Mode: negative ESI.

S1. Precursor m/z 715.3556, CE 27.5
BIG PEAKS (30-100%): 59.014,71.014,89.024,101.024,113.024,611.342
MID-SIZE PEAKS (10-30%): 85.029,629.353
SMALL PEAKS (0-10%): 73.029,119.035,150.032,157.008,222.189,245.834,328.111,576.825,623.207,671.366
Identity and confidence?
Likely formula C35H56O15 ([M-H]-, ion C35H55O15-). Estimated probability 0.95.
Fragment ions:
671.366 C34H55O13- (CO2 lost)
119.035 C4H7O4-
113.024 C5H5O3-
101.024 C4H5O3-
89.024 C3H5O3-
85.029 C4H5O2-
73.029 C3H5O2-
71.014 C3H3O2-
59.014 C2H3O2-

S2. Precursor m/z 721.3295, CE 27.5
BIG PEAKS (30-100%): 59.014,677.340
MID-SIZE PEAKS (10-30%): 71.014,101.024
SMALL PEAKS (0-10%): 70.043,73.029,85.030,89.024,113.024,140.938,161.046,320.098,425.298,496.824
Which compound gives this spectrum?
Formula only (level 4): ion C33H53O17-; adduct uncertain.
Fragment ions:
677.340 C32H53O15- (CO2 lost)
161.046 C6H9O5-
113.024 C5H5O3-
101.024 C4H5O3-
89.024 C3H5O3-
85.030 C4H5O2-
73.029 C3H5O2-
71.014 C3H3O2-
59.014 C2H3O2-

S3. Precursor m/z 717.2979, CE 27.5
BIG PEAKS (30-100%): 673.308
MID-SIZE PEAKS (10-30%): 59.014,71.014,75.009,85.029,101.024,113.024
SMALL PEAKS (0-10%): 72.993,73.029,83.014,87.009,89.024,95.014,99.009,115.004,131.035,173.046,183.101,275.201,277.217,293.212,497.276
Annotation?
Composition C33H49O17-; not identified further. Estimated probability 0.94.
Fragment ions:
673.308 C32H49O15- (CO2 lost)
275.201 C18H27O2-
113.024 C5H5O3-
101.024 C4H5O3-
99.009 C4H3O3-
87.009 C3H3O3-
85.029 C4H5O2-
75.009 C2H3O3-
73.029 C3H5O2-
71.014 C3H3O2-
59.014 C2H3O2-

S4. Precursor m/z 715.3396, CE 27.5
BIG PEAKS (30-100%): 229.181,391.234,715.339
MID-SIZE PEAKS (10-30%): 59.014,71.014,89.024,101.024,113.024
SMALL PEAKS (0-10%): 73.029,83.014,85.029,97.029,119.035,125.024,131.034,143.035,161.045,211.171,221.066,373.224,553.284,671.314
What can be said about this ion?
Composition C31H55O18-; not identified further. Estimated probability 0.97.
Fragment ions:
715.339 precursor
391.234 C19H35O8-
373.224 C19H33O7-
229.181 C13H25O3-
143.035 C6H7O4-
125.024 C6H5O3-
113.024 C5H5O3-
101.024 C4H5O3-
89.024 C3H5O3-
85.029 C4H5O2-
73.029 C3H5O2-
71.014 C3H3O2-
59.014 C2H3O2-

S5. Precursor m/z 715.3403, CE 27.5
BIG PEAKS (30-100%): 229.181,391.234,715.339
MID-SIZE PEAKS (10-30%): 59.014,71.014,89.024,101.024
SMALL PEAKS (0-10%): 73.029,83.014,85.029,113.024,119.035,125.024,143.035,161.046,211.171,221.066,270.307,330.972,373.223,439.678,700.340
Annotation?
Composition C31H55O18-; not identified further. Estimated probability 0.97.
Fragment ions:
715.339 precursor
391.234 C19H35O8-
373.223 C19H33O7-
229.181 C13H25O3-
119.035 C4H7O4-
113.024 C5H5O3-
101.024 C4H5O3-
89.024 C3H5O3-
85.029 C4H5O2-
73.029 C3H5O2-
71.014 C3H3O2-
59.014 C2H3O2-

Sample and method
Study organism: Selaginella moellendorffii
MS platform: Q Exactive
Dataset: Reference metabolome of Selaginella moellendorffii, several tissues, redundant spectra removed
